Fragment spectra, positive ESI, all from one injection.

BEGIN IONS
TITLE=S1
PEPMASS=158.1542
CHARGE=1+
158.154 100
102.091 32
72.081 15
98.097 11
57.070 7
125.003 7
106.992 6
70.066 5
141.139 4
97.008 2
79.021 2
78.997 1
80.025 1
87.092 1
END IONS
Likely formula C9H19NO ([M+H]+, ion C9H20NO+). Confidence 0.98. It comes off at 8.3 min.
Candidates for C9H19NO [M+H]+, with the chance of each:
N,N-dibutylformamide, CCCCN(C=O)CCCC, p=14%
3-methyl-N-(2-methylpropyl)butanamide, CC(C)CNC(=O)CC(C)C, p=4%
not listed, p=82%

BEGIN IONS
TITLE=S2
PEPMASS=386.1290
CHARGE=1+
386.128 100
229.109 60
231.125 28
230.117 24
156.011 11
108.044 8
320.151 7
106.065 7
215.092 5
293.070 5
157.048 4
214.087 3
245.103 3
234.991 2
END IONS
Peaks explained: 231.125 C12H15N4O+, 229.109 C12H13N4O+, 215.092 C11H11N4O+, 156.011 C6H6NO2S+, 108.044 C6H6NO+, 106.065 C7H8N+. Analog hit: Sulfapyrazole | Cc1cc(NS(=O)(=O)c2ccc(N)cc2)n(-c2ccccc2)n1 | [M+H]+ | delta +57.0215 | +C2H3NO. That gives C18H19N5O3S ([M+H]+). Treat the relationship as a lead only. It comes off at 9.6 min.

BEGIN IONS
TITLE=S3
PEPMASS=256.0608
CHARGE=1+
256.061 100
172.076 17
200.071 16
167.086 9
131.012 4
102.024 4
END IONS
Composition C14H10NO4+; not identified further. Confidence 0.93. It comes off at 8.7 min.
Candidates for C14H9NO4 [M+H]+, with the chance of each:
4-(3,5-dihydroxyphenyl)-1H-indole-2,3-dione, O=C1Nc2cccc(-c3cc(O)cc(O)c3)c2C1=O, p=8%
5,7-dihydroxy-3-pyridin-3-ylchromen-2-one, O=c1oc2cc(O)cc(O)c2cc1-c1cccnc1, p=5%
not listed, p=87%

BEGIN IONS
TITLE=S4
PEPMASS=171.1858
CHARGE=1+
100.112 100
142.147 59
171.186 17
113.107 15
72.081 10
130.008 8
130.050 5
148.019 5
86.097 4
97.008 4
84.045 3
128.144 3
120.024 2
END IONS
Fragment formulas: 113.107 C6H13N2+, 100.112 C6H14N+. Likely formula C10H22N2 ([M+H]+, ion C10H23N2+). Confidence 0.86. It comes off at 10.0 min.
Candidates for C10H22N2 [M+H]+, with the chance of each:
N,N,N',N'-tetraethylethene-1,2-diamine, CCN(C=CN(CC)CC)CC, p=17%
not listed, p=83%

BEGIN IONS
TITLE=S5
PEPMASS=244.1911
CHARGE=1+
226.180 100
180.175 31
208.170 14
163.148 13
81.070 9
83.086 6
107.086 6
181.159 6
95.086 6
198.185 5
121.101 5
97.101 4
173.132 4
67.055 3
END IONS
Likely formula C13H25NO3 ([M+H]+, ion C13H26NO3+). Confidence 0.99. It comes off at 8.0 min.
Candidates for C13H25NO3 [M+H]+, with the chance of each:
13-amino-13-oxotridecanoic acid, NC(=O)CCCCCCCCCCCC(=O)O (in silico), p=21%
not listed, p=79%

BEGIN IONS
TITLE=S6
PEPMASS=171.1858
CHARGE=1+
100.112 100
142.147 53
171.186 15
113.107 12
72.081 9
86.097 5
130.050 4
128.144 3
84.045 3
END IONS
Fragments: 113.107 C6H13N2+, 100.112 C6H14N+. Likely formula C10H22N2 ([M+H]+, ion C10H23N2+). Confidence 0.87. It comes off at 10.5 min.
Candidates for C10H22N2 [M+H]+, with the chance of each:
N,N,N',N'-tetraethylethene-1,2-diamine, CCN(C=CN(CC)CC)CC, p=17%
not listed, p=83%

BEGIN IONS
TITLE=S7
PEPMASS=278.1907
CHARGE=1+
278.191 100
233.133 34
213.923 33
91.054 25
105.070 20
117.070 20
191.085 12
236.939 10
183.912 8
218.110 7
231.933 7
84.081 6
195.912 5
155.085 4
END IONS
Main product ions: 233.133 C18H17+, 117.070 C9H9+, 105.070 C8H9+, 91.054 C7H7+. Composition C20H24N+; not identified further. Confidence 1.00. It comes off at 8.2 min.

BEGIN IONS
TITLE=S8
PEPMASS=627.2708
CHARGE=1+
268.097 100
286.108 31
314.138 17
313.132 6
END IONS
Fragment formulas: 286.108 C16H16NO4+, 268.097 C16H14NO3+. Composition C36H39N2O8+; not identified further. Confidence 0.99. It comes off at 10.0 min.
Candidates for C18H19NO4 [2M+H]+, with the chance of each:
Coumarin 314, CCOC(=O)c1cc2cc3c4c(c2oc1=O)CCCN4CCC3, p=30%
not listed, p=70%

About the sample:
Mass spectrometer: Q Exactive
Preparation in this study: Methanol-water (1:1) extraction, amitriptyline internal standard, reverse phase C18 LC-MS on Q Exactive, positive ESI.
Run type: pooled QC
Method: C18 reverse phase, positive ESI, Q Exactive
Data set: Bacteroides thetaiotaomicron
